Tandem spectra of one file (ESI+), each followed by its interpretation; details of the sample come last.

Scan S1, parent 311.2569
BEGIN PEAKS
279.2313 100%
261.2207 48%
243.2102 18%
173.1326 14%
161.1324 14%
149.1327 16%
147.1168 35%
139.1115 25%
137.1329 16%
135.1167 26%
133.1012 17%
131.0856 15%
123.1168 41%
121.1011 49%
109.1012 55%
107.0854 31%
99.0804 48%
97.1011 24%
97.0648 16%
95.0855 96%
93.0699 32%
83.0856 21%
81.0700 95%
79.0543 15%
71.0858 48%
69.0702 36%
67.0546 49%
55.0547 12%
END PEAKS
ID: The ion is C19H35O3+. Confidence 1.00. It comes off at 454 s.
Assigned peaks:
55.0547 C4H7+
67.0546 C5H7+
69.0702 C5H9+
71.0858 C5H11+
79.0543 C6H7+
81.0700 C6H9+
83.0856 C6H11+
93.0699 C7H9+
95.0855 C7H11+
97.0648 C6H9O+
97.1011 C7H13+
99.0804 C6H11O+
107.0854 C8H11+
109.1012 C8H13+
121.1011 C9H13+
123.1168 C9H15+
131.0856 C10H11+
135.1167 C10H15+
137.1329 C10H17+
139.1115 C9H15O+
147.1168 C11H15+
149.1327 C11H17+
161.1324 C12H17+
243.2102 C18H27+ (CH8O3 lost)
261.2207 C18H29O+ (CH6O2 lost)
279.2313 C18H31O2+ (CH4O lost)

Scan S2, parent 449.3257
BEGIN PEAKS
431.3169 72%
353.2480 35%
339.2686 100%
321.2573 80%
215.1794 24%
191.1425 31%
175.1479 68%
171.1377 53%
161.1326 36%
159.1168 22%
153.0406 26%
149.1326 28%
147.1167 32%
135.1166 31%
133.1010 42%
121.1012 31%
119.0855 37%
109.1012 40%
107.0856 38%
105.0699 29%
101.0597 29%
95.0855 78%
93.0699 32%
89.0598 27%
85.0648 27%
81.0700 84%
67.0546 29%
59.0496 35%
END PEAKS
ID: Level 3: related to the [M+H-H2O]+ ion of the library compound, CCOC(=O)CCC(C)C1CCC2C3CCC4CC(O)CCC4(C)C3CC(O)C12C, with +CH2O2 (+46.0055 Da). Ion formula C27H45O5+. The scaffold is a hypothesis. It comes off at 319 s.
Assigned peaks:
67.0546 C5H7+
81.0700 C6H9+
93.0699 C7H9+
95.0855 C7H11+
101.0597 C5H9O2+
105.0699 C8H9+
107.0856 C8H11+
109.1012 C8H13+
119.0855 C9H11+
121.1012 C9H13+
135.1166 C10H15+
147.1167 C11H15+
149.1326 C11H17+
159.1168 C12H15+
161.1326 C12H17+
175.1479 C13H19+
215.1794 C16H23+
321.2573 C24H33+
339.2686 C24H35O+
431.3169 C27H43O4+ (H2O lost)

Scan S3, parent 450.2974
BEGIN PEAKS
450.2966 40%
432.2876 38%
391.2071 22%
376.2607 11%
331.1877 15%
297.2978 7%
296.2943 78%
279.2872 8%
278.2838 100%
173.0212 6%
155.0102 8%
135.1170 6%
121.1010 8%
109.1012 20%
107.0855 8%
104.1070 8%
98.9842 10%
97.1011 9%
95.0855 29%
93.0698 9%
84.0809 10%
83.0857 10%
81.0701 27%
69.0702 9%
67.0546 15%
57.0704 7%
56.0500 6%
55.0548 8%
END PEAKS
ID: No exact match. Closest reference: LPE O-18:2 ([M+H]+ 464.3136), shifted by -14.0157 (-CH2). Formula C22H44NO6P, [M+H]+. Treat the relationship as a lead only. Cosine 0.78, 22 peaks. It comes off at 374 s.
Assigned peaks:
56.0500 C3H6N+
57.0704 C4H9+
67.0546 C5H7+
69.0702 C5H9+
81.0701 C6H9+
83.0857 C6H11+
84.0809 C5H10N+
93.0698 C7H9+
95.0855 C7H11+
97.1011 C7H13+
98.9842 H4O4P+
107.0855 C8H11+
109.1012 C8H13+
121.1010 C9H13+
135.1170 C10H15+
155.0102 C3H8O5P+
278.2838 C19H36N+
296.2943 C19H38NO+
376.2607 C19H39NO4P+ (C3H6O2 lost)
450.2966 precursor

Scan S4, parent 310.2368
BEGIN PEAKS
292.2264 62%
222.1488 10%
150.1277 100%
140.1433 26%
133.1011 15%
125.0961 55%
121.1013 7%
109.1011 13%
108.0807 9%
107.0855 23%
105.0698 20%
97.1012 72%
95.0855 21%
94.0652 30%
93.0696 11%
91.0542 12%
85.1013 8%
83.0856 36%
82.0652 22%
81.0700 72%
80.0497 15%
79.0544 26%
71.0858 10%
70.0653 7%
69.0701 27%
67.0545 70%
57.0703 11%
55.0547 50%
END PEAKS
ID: The ion is C18H32NO3+. Confidence 0.99. It comes off at 381 s.
Assigned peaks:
55.0547 C4H7+
57.0703 C4H9+
67.0545 C5H7+
69.0701 C5H9+
70.0653 C4H8N+
71.0858 C5H11+
79.0544 C6H7+
80.0497 C5H6N+
81.0700 C6H9+
82.0652 C5H8N+
83.0856 C6H11+
85.1013 C6H13+
91.0542 C7H7+
93.0696 C7H9+
94.0652 C6H8N+
95.0855 C7H11+
97.1012 C7H13+
105.0698 C8H9+
107.0855 C8H11+
108.0807 C7H10N+
109.1011 C8H13+
121.1013 C9H13+
125.0961 C8H13O+
140.1433 C9H18N+
150.1277 C10H16N+
222.1488 C13H20NO2+ (C5H12O lost)
292.2264 C18H30NO2+ (H2O lost)

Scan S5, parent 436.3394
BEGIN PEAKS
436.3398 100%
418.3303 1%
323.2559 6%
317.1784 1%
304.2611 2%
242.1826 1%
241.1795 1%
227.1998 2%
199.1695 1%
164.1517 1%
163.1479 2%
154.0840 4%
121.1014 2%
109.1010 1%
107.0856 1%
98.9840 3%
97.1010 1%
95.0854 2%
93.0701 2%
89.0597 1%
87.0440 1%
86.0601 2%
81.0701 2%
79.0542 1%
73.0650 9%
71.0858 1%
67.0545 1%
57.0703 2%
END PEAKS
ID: C24H47NNaO4+; most likely C24H47NO4 as [M+Na]+. No structure assigned. Likely class: Carboxylic acids and derivatives. Confidence 0.98. It comes off at 418 s.
Assigned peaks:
57.0703 C4H9+
67.0545 C5H7+
71.0858 C5H11+
73.0650 C4H9O+
79.0542 C6H7+
81.0701 C6H9+
86.0601 C4H8NO+
87.0440 C4H7O2+
93.0701 C7H9+
95.0854 C7H11+
97.1010 C7H13+
107.0856 C8H11+
109.1010 C8H13+
121.1014 C9H13+
154.0840 C6H13NNaO2+
163.1479 C12H19+
199.1695 C12H23O2+
227.1998 C14H27O2+
241.1795 C14H25O3+
304.2611 C18H35NNaO+
323.2559 C18H36NaO3+
418.3303 C24H45NNaO3+ (H2O lost)
436.3398 precursor

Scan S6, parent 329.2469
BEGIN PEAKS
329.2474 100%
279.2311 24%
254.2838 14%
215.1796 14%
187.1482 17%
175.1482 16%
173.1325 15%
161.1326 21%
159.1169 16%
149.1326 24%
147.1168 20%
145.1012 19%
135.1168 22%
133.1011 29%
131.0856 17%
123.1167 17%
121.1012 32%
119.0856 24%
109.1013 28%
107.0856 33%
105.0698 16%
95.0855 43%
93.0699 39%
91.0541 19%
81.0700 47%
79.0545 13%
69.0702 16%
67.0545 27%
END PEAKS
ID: The ion is C22H33O2+. Confidence 1.00. It comes off at 456 s.
Assigned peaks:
67.0545 C5H7+
69.0702 C5H9+
79.0545 C6H7+
81.0700 C6H9+
91.0541 C7H7+
93.0699 C7H9+
95.0855 C7H11+
105.0698 C8H9+
107.0856 C8H11+
109.1013 C8H13+
119.0856 C9H11+
121.1012 C9H13+
123.1167 C9H15+
131.0856 C10H11+
135.1168 C10H15+
145.1012 C11H13+
147.1168 C11H15+
149.1326 C11H17+
159.1169 C12H15+
161.1326 C12H17+
173.1325 C13H17+
175.1482 C13H19+
187.1482 C14H19+
215.1796 C16H23+
279.2311 C18H31O2+ (C4H2 lost)
329.2474 precursor

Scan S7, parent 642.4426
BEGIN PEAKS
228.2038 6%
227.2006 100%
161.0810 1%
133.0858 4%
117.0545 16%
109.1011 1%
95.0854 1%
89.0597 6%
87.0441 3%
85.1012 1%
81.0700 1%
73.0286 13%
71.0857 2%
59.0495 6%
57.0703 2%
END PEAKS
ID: C31H64NO12+; most likely C31H60O12 as [M+NH4]+. No structure assigned. Likely class: Carboxylic acids and derivatives. Confidence 0.99. It comes off at 425 s.
Candidates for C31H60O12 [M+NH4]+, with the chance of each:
49% CCCCCCCCCCCC(=O)OCCOCCOCCOCCOCCOCCOCCOCCOCCC(=O)O
25% CCCCCCCCCCCC(=O)OCCOCCOCCOCCOCCOCCOCCOCCOCC(=O)OC
26% none of these
Assigned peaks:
59.0495 C3H7O+
73.0286 C3H5O2+
89.0597 C4H9O2+
117.0545 C5H9O3+
227.2006 C14H27O2+

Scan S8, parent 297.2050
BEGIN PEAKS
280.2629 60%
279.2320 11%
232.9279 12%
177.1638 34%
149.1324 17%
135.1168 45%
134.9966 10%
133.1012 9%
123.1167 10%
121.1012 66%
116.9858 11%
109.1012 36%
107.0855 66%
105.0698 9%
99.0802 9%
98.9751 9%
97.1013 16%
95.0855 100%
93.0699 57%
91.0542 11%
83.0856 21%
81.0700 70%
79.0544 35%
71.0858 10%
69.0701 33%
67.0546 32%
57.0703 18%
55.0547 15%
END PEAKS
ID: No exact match. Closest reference: FA 20:3;O2 ([M+H]+ 339.2530), shifted by -42.0470 (-C3H6). So [M+H]+ of C17H28O4. The formula is firmer than the structure. It comes off at 365 s.
Assigned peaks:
55.0547 C4H7+
57.0703 C4H9+
67.0546 C5H7+
69.0701 C5H9+
71.0858 C5H11+
79.0544 C6H7+
81.0700 C6H9+
83.0856 C6H11+
91.0542 C7H7+
93.0699 C7H9+
95.0855 C7H11+
97.1013 C7H13+
105.0698 C8H9+
107.0855 C8H11+
109.1012 C8H13+
121.1012 C9H13+
123.1167 C9H15+
135.1168 C10H15+
149.1324 C11H17+
177.1638 C13H21+

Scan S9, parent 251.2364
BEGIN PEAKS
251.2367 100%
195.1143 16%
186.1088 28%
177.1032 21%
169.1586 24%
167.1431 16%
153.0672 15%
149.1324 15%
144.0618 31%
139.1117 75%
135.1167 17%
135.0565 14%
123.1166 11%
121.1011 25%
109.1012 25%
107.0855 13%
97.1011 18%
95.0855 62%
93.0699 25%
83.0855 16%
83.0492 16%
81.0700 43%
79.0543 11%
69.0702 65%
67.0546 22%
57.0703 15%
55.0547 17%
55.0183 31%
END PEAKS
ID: The ion is C17H31O+. Likely class: Organooxygen compounds. Confidence 1.00. It comes off at 405 s.
Assigned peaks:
55.0183 C3H3O+
55.0547 C4H7+
57.0703 C4H9+
67.0546 C5H7+
69.0702 C5H9+
79.0543 C6H7+
81.0700 C6H9+
83.0492 C5H7O+
83.0855 C6H11+
93.0699 C7H9+
95.0855 C7H11+
97.1011 C7H13+
107.0855 C8H11+
109.1012 C8H13+
121.1011 C9H13+
123.1166 C9H15+
135.1167 C10H15+
139.1117 C9H15O+
149.1324 C11H17+
167.1431 C11H19O+ (C6H12 lost)
169.1586 C11H21O+ (C6H10 lost)
251.2367 precursor

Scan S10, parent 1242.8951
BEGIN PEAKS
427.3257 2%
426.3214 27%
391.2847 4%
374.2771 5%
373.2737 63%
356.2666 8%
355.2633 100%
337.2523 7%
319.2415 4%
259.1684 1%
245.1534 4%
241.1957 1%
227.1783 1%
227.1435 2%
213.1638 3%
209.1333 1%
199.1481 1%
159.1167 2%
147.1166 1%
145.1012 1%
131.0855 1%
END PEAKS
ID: No annotation. It comes off at 297 s.

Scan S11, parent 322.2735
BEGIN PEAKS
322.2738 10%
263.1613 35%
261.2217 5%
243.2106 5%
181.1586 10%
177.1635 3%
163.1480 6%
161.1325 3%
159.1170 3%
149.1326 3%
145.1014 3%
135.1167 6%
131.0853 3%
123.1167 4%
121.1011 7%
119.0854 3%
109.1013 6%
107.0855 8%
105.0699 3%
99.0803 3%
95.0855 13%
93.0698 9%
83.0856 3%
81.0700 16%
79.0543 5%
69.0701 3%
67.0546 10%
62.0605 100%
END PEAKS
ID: NAE 18:3, C20H35NO2, [M+H]+; N-acylethanolamine by its class-specific fragments. The chain is known only by its carbons and double bonds. It comes off at 333 s.
Assigned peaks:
62.0605 C2H8NO+
67.0546 C5H7+
79.0543 C6H7+
81.0700 C6H9+
93.0698 C7H9+
95.0855 C7H11+
107.0855 C8H11+
109.1013 C8H13+
121.1011 C9H13+
123.1167 C9H15+
135.1167 C10H15+
163.1480 C12H19+
181.1586 C12H21O+
243.2106 C18H27+ (C2H9NO2 lost)
261.2217 C18H29O+ (C2H7NO lost)
322.2738 precursor

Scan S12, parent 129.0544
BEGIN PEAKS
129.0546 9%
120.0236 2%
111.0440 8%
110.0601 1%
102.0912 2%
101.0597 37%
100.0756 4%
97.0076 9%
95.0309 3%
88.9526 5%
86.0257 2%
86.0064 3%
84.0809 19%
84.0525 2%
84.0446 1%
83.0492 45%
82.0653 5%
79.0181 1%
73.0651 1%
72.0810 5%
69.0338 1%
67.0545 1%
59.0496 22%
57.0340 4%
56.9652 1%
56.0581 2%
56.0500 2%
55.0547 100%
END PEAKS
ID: Formula only (level 4): ion C6H9O3+; adduct uncertain. It comes off at 354 s.
Assigned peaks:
55.0547 C4H7+ (C2H2O3 lost)
59.0496 C3H7O+ (C3H2O2 lost)
83.0492 C5H7O+ (CH2O2 lost)
101.0597 C5H9O2+ (CO lost)
111.0440 C6H7O2+ (H2O lost)
129.0546 precursor

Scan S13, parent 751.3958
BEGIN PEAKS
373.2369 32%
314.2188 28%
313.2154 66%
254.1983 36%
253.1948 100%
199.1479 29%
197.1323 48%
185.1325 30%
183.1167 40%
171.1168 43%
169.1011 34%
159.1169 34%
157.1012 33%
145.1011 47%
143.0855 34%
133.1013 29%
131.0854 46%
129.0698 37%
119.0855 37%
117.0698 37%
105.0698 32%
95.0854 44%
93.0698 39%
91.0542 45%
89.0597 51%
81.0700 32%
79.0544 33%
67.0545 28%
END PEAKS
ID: Ion C33H59N4O15+; neutral C33H58N4O15, RDBE 7; structure open. It comes off at 366 s.
Assigned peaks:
67.0545 C5H7+
79.0544 C6H7+
81.0700 C6H9+
89.0597 C4H9O2+
91.0542 C7H7+
93.0698 C7H9+
95.0854 C7H11+
105.0698 C8H9+
117.0698 C9H9+
119.0855 C9H11+
129.0698 C10H9+
131.0854 C10H11+
143.0855 C11H11+
145.1011 C11H13+
157.1012 C12H13+
159.1169 C12H15+
169.1011 C13H13+
171.1168 C13H15+
183.1167 C14H15+
185.1325 C14H17+
197.1323 C15H17+
199.1479 C15H19+
253.1948 C19H25+
313.2154 C21H29O2+

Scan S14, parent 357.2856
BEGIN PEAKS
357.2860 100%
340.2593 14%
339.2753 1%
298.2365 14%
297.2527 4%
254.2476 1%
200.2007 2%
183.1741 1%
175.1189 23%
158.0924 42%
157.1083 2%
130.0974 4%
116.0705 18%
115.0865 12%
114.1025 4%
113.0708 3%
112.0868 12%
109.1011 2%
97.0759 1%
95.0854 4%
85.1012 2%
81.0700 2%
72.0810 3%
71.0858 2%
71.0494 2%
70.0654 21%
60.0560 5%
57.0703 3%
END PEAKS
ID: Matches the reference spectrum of Arg-C12:0. Formula C18H36N4O3, ion [M+H]+, structure CCCCCCCCCCCC(=O)NC(CCCN=C(N)N)C(=O)O. Chain isomers are possible. It comes off at 320 s.
Assigned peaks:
57.0703 C4H9+
70.0654 C4H8N+
71.0494 C4H7O+
71.0858 C5H11+
72.0810 C4H10N+
81.0700 C6H9+
85.1012 C6H13+
95.0854 C7H11+
97.0759 C5H9N2+
109.1011 C8H13+
112.0868 C5H10N3+
113.0708 C5H9N2O+
114.1025 C5H12N3+
115.0865 C5H11N2O+
116.0705 C5H10NO2+
130.0974 C5H12N3O+
157.1083 C6H13N4O+
158.0924 C6H12N3O2+
175.1189 C6H15N4O2+
183.1741 C12H23O+
200.2007 C12H26NO+
254.2476 C16H32NO+
297.2527 C17H33N2O2+ (CH4N2O lost)
298.2365 C17H32NO3+ (CH5N3 lost)
339.2753 C18H35N4O2+ (H2O lost)
340.2593 C18H34N3O3+ (NH3 lost)
357.2860 precursor

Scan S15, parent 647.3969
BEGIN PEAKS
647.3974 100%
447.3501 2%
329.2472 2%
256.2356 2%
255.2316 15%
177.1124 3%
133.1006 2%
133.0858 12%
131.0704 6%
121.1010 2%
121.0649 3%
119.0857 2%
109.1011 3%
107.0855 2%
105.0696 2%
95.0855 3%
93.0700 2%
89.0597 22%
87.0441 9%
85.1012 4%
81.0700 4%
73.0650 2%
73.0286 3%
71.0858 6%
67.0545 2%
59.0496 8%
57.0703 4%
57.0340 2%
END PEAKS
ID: C31H60NaO12+; most likely C31H60O12 as [M+Na]+. No structure assigned. This ion alone may not settle the call. Confidence 0.92. It comes off at 425 s.
Assigned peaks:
57.0340 C3H5O+
57.0703 C4H9+
59.0496 C3H7O+
67.0545 C5H7+
71.0858 C5H11+
73.0286 C3H5O2+
73.0650 C4H9O+
81.0700 C6H9+
85.1012 C6H13+
87.0441 C4H7O2+
89.0597 C4H9O2+
93.0700 C7H9+
95.0855 C7H11+
105.0696 C8H9+
107.0855 C8H11+
109.1011 C8H13+
119.0857 C9H11+
121.0649 C8H9O+
121.1010 C9H13+
131.0704 C6H11O3+
177.1124 C8H17O4+
255.2316 C16H31O2+
329.2472 C22H33O2+
647.3974 precursor

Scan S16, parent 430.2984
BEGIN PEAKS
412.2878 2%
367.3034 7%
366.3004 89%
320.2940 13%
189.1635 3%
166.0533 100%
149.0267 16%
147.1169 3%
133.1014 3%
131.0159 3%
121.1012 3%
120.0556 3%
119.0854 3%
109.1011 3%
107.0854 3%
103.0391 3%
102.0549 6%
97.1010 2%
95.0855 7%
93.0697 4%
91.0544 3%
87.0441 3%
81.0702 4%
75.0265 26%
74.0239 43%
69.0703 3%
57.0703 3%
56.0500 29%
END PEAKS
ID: C23H44NO4S+; most likely C23H43NO4S as [M+H]+. No structure assigned. Confidence 0.98. It comes off at 411 s.
Assigned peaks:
56.0500 C3H6N+
74.0239 C2H4NO2+
75.0265 C3H7S+
81.0702 C6H9+
95.0855 C7H11+
102.0549 C4H8NO2+
149.0267 C5H9O3S+
166.0533 C5H12NO3S+
320.2940 C21H38NO+
366.3004 C22H40NO3+ (CH4OS lost)

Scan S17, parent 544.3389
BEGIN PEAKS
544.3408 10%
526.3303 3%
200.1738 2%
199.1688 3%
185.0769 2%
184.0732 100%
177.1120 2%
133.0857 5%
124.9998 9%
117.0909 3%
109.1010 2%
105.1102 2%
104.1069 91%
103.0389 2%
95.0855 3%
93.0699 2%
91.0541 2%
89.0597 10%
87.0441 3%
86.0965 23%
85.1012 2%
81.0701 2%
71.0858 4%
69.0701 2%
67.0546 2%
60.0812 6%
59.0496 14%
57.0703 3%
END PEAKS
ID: LPC 20:4, C28H50NO7P, [M+H]+; lysophosphatidylcholine by its class-specific fragments. The chain is known only by its carbons and double bonds. It comes off at 363 s.
Assigned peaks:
59.0496 C3H7O+
60.0812 C3H10N+
86.0965 C5H12N+
104.1069 C5H14NO+
124.9998 C2H6O4P+
184.0732 C5H15NO4P+
544.3408 precursor

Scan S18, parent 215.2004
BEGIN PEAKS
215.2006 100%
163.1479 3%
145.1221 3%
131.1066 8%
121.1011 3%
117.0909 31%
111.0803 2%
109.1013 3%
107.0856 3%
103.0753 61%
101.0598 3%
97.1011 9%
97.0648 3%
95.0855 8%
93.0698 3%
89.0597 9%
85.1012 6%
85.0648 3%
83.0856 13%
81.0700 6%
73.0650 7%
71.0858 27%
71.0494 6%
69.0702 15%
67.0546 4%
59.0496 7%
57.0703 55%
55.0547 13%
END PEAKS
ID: C13H27O2+; most likely C13H26O2 as [M+H]+. No structure assigned. Likely class: Fatty Acyls. Confidence 0.99. It comes off at 466 s.
Candidates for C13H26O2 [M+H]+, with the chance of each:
36% Methyl laurate, CCCCCCCCCCCC(=O)OC
64% none of these
Assigned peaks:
55.0547 C4H7+
57.0703 C4H9+
59.0496 C3H7O+
67.0546 C5H7+
69.0702 C5H9+
71.0494 C4H7O+
71.0858 C5H11+
73.0650 C4H9O+
81.0700 C6H9+
83.0856 C6H11+
85.0648 C5H9O+
85.1012 C6H13+
93.0698 C7H9+
95.0855 C7H11+
97.0648 C6H9O+
97.1011 C7H13+
101.0598 C5H9O2+
103.0753 C5H11O2+
107.0856 C8H11+
109.1013 C8H13+
117.0909 C6H13O2+ (C7H14 lost)
131.1066 C7H15O2+ (C6H12 lost)
145.1221 C8H17O2+ (C5H10 lost)
163.1479 C12H19+ (CH8O2 lost)
215.2006 precursor

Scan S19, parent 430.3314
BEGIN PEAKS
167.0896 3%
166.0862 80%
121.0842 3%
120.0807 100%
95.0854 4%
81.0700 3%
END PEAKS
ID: [M+H]+ of FA 18:1 amide of phenylalanine, C27H43NO3; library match, given at the level the spectrum supports. Class: N-acyl amide. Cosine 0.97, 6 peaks. It comes off at 419 s.
Assigned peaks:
81.0700 C6H9+
95.0854 C7H11+
120.0807 C8H10N+
166.0862 C9H12NO2+

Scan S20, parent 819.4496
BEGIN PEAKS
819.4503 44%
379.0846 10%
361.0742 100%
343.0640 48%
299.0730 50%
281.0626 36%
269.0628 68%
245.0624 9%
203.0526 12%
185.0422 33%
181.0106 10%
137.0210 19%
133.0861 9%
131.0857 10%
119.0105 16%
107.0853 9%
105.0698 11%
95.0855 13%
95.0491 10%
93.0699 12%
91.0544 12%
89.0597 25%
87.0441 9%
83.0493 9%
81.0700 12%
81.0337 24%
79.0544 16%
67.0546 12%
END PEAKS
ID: C42H68NaO14+; most likely C42H68O14 as [M+Na]+. No structure assigned. Likely class: Prenol lipids. Confidence 0.94. It comes off at 310 s.
Candidates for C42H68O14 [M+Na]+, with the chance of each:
47% Soyasaponin III, CC1(C)CC(O)C2(C)CCC3(C)C(=CCC4C5(C)CCC(OC6OC(C(=O)O)C(O)C(O)C6OC6OC(CO)C(O)C(O)C6O)C(C)(CO)C5CCC43C)C2C1
5% CC1(C)CCC2(CO)C(O)CC3(C)C(=CCC4C5(C)CCC(OC6OC(C(=O)O)C(O)C(O)C6OC6OC(CO)C(O)C(O)C6O)C(C)(C)C5CCC43C)C2C1
4% CC1(C)CCC2(C(=O)O)CCC3(C)C(CCC4C5(C)CCCC(C)(OC6OC(C(=O)O)C(O)C(O)C6OC6OC(CO)C(O)C(O)C6O)C5CCC43C)C2(C)C1
44% none of these
Assigned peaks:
67.0546 C5H7+
79.0544 C6H7+
81.0337 C5H5O+
81.0700 C6H9+
83.0493 C5H7O+
87.0441 C4H7O2+
89.0597 C4H9O2+
91.0544 C7H7+
93.0699 C7H9+
95.0491 C6H7O+
95.0855 C7H11+
105.0698 C8H9+
107.0853 C8H11+
119.0105 C5H4NaO2+
131.0857 C10H11+
137.0210 C5H6NaO3+
181.0106 C6H6NaO5+
185.0422 C6H10NaO5+
203.0526 C6H12NaO6+
245.0624 C8H14NaO7+
269.0628 C10H14NaO7+
281.0626 C11H14NaO7+
299.0730 C11H16NaO8+
819.4503 precursor

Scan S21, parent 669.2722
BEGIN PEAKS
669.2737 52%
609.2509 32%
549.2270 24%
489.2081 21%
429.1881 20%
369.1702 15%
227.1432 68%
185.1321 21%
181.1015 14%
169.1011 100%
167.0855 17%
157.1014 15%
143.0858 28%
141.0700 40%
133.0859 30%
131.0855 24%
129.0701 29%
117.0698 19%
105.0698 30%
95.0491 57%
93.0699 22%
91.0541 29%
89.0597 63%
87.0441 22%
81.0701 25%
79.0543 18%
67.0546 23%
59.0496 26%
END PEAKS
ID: Precursor ion composition C27H45N2O17+; no structure assigned. It comes off at 301 s.
Assigned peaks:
59.0496 C3H7O+
67.0546 C5H7+
79.0543 C6H7+
81.0701 C6H9+
87.0441 C4H7O2+
89.0597 C4H9O2+
91.0541 C7H7+
93.0699 C7H9+
95.0491 C6H7O+
105.0698 C8H9+
117.0698 C9H9+
129.0701 C10H9+
131.0855 C10H11+
141.0700 C11H9+
143.0858 C11H11+
157.1014 C12H13+
167.0855 C13H11+
169.1011 C13H13+
181.1015 C14H13+
185.1321 C14H17+
227.1432 C16H19O+
489.2081 C21H33N2O11+
549.2270 C23H37N2O13+
609.2509 C25H41N2O15+ (C2H4O2 lost)
669.2737 precursor

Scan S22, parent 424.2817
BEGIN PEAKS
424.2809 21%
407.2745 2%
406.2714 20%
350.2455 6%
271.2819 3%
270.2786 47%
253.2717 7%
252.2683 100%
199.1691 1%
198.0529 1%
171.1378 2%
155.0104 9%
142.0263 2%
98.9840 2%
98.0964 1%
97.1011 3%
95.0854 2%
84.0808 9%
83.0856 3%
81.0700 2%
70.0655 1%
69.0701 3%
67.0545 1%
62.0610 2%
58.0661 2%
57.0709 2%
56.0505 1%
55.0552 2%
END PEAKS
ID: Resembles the [M+H]+ spectrum of LPE O-16:1 (m/z 438.2979); the precursor differs by -CH2. Formula C20H42NO6P, [M+H]+. Most simply one CH2 fewer (demethylated form or lower homolog), position undetermined. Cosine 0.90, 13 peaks. It comes off at 363 s.
Assigned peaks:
67.0545 C5H7+
69.0701 C5H9+
70.0655 C4H8N+
81.0700 C6H9+
83.0856 C6H11+
84.0808 C5H10N+
95.0854 C7H11+
97.1011 C7H13+
98.0964 C6H12N+
98.9840 H4O4P+
142.0263 C2H9NO4P+
155.0104 C3H8O5P+
198.0529 C5H13NO5P+
252.2683 C17H34N+
270.2786 C17H36NO+
350.2455 C17H37NO4P+ (C3H6O2 lost)
406.2714 C20H41NO5P+ (H2O lost)
424.2809 precursor

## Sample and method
Organism or sample type: Homo sapiens
Instrument: Q Exactive
Study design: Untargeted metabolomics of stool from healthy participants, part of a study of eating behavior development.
Material: stool
Method: C18 RP-UHPLC, Q Exactive, positive mode
Clinical group: healthy
Extract: ethanol-water (9:1)
Title: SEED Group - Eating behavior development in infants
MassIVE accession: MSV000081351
